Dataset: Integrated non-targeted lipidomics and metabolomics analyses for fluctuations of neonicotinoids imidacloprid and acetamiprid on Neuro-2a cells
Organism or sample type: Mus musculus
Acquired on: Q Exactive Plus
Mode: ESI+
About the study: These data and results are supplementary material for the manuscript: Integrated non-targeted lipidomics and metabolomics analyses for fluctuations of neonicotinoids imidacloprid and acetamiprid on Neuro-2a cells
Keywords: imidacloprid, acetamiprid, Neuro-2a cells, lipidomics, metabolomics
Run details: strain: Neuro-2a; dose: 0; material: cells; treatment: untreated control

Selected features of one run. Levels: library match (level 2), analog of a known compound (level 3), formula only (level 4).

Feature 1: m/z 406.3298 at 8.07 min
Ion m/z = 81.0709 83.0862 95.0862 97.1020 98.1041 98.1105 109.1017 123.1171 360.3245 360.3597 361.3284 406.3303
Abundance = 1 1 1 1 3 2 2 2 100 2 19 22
annotation = - - - - - - - - [C22H43NNaO+] - - [precursor]
ID: Ion formula C23H45NNaO3+; adduct and structure open. This ion alone may not settle the call.

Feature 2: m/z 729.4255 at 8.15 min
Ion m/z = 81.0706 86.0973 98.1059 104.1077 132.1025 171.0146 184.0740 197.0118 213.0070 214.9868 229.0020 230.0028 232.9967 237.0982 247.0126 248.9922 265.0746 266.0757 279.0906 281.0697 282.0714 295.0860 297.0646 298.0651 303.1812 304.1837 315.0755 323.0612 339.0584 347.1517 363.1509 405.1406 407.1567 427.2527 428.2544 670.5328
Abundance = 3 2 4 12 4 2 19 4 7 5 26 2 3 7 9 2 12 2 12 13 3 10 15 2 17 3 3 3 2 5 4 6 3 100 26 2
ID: Not annotated.

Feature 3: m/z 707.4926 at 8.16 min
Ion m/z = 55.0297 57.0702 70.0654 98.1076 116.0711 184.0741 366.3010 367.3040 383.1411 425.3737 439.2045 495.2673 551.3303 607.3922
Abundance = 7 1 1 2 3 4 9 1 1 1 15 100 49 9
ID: Unknown.

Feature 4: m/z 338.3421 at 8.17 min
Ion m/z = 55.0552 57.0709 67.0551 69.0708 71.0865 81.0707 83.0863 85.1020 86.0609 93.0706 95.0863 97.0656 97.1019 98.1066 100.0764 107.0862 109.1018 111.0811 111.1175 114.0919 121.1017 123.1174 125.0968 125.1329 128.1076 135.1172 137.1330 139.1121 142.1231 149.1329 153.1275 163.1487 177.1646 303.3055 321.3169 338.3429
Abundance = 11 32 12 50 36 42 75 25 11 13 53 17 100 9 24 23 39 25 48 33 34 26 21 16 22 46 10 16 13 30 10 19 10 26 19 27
annotation = [C4H7+] [C4H9+] [C5H7+] [C5H9+] [C5H11+] [C6H9+] [C6H11+] [C6H13+] [C4H8NO+] [C7H9+] [C7H11+] [C6H9O+] [C7H13+] - [C5H10NO+] [C8H11+] [C8H13+] [C7H11O+] [C8H15+] [C6H12NO+] [C9H13+] - [C8H13O+] [C9H17+] [C7H14NO+] [C10H15+] [C10H17+] [C9H15O+] [C8H16NO+] [C11H17+] [C10H17O+] [C12H19+] [C13H21+] [C22H39+] [C22H41O+] [precursor]
ID: Ion formula C22H44NO+; adduct and structure open. Likely class: Fatty Acyls.

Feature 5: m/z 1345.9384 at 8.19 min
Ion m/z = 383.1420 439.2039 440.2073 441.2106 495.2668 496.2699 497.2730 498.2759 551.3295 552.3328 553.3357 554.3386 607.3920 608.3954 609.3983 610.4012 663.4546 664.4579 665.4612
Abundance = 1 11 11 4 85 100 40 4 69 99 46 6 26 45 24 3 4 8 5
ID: Not annotated.

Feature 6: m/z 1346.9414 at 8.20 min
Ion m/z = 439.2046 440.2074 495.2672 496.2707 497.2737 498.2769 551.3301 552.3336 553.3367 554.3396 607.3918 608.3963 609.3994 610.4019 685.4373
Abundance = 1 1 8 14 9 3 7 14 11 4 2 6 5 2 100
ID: No confident match or formula.

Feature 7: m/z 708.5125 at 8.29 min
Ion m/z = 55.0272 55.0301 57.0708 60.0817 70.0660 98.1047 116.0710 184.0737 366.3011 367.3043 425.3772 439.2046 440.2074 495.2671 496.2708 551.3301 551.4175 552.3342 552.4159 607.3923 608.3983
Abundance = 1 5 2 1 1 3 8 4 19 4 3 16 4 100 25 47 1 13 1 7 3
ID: No annotation.

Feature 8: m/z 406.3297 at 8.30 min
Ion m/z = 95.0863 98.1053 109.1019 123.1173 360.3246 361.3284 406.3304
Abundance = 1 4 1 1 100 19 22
annotation = - - - - [C22H43NNaO+] - [precursor]
ID: Ion formula C23H45NNaO3+; adduct and structure open. This ion alone may not settle the call.

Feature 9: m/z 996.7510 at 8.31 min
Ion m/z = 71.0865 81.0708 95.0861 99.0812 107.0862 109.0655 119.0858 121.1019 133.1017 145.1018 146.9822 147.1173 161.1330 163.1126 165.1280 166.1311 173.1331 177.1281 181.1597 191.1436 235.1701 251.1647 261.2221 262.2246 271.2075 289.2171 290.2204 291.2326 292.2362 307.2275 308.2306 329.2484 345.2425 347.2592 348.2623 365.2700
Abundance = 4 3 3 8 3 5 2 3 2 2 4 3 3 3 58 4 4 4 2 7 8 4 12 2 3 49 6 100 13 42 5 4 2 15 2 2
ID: Unknown.

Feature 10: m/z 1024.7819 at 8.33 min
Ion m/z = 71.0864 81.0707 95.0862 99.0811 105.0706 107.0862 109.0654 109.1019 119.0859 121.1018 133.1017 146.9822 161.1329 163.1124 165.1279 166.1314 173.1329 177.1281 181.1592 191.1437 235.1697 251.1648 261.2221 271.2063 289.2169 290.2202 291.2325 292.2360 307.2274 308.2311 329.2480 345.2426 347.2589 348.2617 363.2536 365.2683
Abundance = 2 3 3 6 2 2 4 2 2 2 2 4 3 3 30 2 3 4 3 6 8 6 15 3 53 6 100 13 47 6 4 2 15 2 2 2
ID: Not annotated.

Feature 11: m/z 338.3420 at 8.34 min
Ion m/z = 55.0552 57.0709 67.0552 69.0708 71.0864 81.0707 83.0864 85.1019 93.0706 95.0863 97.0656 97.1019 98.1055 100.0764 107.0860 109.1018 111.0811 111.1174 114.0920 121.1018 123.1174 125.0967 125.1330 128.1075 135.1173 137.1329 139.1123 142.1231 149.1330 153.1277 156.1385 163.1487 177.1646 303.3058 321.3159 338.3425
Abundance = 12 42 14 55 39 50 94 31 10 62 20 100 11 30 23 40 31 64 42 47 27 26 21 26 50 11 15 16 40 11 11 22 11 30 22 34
annotation = [C4H7+] [C4H9+] [C5H7+] [C5H9+] [C5H11+] [C6H9+] [C6H11+] [C6H13+] [C7H9+] [C7H11+] [C6H9O+] [C7H13+] - [C5H10NO+] [C8H11+] [C8H13+] [C7H11O+] [C8H15+] [C6H12NO+] [C9H13+] - [C8H13O+] [C9H17+] [C7H14NO+] [C10H15+] [C10H17+] [C9H15O+] [C8H16NO+] [C11H17+] [C10H17O+] [C9H18NO+] [C12H19+] [C13H21+] [C22H39+] [C22H41O+] [precursor]
ID: Ion formula C22H44NO+; adduct and structure open. Likely class: Fatty Acyls.

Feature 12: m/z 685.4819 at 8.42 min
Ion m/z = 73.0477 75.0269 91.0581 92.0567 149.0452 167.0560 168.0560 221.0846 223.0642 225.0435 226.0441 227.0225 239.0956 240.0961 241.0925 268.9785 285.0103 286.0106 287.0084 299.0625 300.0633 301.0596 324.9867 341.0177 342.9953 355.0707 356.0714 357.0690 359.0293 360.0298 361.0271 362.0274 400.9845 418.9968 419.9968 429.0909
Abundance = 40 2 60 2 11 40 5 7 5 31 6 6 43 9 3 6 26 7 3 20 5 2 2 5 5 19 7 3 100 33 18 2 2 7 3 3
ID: Unassigned.

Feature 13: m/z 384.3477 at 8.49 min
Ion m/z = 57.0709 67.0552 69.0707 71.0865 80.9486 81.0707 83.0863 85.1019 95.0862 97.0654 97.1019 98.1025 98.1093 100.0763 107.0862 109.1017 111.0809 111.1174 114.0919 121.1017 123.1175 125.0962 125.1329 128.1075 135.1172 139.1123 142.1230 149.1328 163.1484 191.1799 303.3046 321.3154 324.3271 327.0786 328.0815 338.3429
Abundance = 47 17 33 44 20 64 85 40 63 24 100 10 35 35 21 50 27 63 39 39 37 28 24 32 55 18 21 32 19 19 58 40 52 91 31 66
annotation = [C4H9+] [C5H7+] [C5H9+] [C5H11+] - [C6H9+] [C6H11+] [C6H13+] [C7H11+] [C6H9O+] [C7H13+] - - [C5H10NO+] [C8H11+] [C8H13+] [C7H11O+] [C8H15+] [C6H12NO+] [C9H13+] - [C8H13O+] [C9H17+] [C7H14NO+] [C10H15+] [C9H15O+] [C8H16NO+] [C11H17+] [C12H19+] [C14H23+] - [C22H41O+] [C21H42NO+] - - [C22H44NO+]
ID: Ion C23H46NO3+, likely [M+H]+ of C23H45NO3; structure open.
Ranked candidates for C23H45NO3 [M+H]+: 0.14 23-amino-23-oxotricosanoic acid, NC(=O)CCCCCCCCCCCCCCCCCCCCCC(=O)O; 0.86 none of these

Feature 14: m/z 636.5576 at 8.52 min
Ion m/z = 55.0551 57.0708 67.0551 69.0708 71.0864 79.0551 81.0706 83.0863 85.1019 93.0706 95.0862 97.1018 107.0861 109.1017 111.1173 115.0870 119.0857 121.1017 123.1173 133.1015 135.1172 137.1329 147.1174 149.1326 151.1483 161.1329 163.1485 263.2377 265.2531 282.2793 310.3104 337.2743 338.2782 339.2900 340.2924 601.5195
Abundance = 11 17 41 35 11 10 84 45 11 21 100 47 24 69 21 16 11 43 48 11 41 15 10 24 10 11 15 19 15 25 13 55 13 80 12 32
annotation = [C4H7+] [C4H9+] [C5H7+] [C5H9+] [C5H11+] [C6H7+] [C6H9+] [C6H11+] [C6H13+] [C7H9+] [C7H11+] [C7H13+] [C8H11+] [C8H13+] [C8H15+] - [C9H11+] [C9H13+] - [C10H13+] [C10H15+] [C10H17+] [C11H15+] [C11H17+] [C11H19+] [C12H17+] [C12H19+] [C18H31O+] [C18H33O+] [C18H36NO+] - [C21H37O3+] - [C21H39O3+] - [C39H69O4+]
ID: Ion formula C39H74NO5+; adduct and structure open. Likely class: Glycerolipids.

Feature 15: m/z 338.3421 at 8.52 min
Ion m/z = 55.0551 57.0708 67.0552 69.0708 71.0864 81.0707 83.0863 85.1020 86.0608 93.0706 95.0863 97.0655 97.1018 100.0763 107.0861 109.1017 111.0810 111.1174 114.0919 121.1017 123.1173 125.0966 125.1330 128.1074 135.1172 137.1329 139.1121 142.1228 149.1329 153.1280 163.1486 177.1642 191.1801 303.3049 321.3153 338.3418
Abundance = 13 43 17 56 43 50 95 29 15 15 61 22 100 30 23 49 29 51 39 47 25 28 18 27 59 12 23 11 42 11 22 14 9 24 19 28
annotation = - [C4H9+] [C5H7+] [C5H9+] [C5H11+] [C6H9+] [C6H11+] [C6H13+] [C4H8NO+] [C7H9+] [C7H11+] [C6H9O+] [C7H13+] [C5H10NO+] [C8H11+] [C8H13+] [C7H11O+] [C8H15+] [C6H12NO+] [C9H13+] - [C8H13O+] [C9H17+] [C7H14NO+] [C10H15+] [C10H17+] [C9H15O+] [C8H16NO+] [C11H17+] [C10H17O+] [C12H19+] [C13H21+] - [C22H39+] - [precursor]
ID: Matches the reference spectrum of FA 22:1 amide: C22H43NO, ion [M+H]+. (fatty acid amide) May be an in-source fragment of 13.

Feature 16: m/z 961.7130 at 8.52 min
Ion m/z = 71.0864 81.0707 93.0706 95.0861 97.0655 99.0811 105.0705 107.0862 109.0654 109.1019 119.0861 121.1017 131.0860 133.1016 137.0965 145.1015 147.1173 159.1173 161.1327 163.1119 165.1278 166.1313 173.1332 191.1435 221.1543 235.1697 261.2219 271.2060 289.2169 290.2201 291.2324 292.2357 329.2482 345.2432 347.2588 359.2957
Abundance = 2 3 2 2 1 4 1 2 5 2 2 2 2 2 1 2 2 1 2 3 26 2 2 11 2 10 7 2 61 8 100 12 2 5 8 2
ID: Not annotated.

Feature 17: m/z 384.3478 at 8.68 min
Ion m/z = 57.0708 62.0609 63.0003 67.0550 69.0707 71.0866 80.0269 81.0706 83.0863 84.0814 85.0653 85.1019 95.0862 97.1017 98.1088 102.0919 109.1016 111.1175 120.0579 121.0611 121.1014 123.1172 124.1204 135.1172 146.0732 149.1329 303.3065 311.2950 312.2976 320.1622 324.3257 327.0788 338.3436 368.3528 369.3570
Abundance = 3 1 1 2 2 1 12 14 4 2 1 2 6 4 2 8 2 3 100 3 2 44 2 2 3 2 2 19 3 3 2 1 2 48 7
annotation = - - - - - - [C5H4O+•] [C6H9+] - - - - [C7H11+] - - [C5H12NO+] - - [C8H8O+•] - - - - - - - - [C20H39O2+] - - - - - - -
ID: Ion formula C23H46NO3+; adduct and structure open.

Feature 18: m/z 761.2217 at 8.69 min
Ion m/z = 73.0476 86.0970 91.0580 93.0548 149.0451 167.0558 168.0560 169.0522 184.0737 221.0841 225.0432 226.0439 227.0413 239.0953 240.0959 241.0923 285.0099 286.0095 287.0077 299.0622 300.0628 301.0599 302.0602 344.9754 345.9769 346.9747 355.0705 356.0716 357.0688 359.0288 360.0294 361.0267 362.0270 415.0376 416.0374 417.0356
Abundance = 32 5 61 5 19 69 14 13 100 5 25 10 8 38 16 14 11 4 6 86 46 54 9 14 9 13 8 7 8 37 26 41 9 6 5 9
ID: Not annotated.
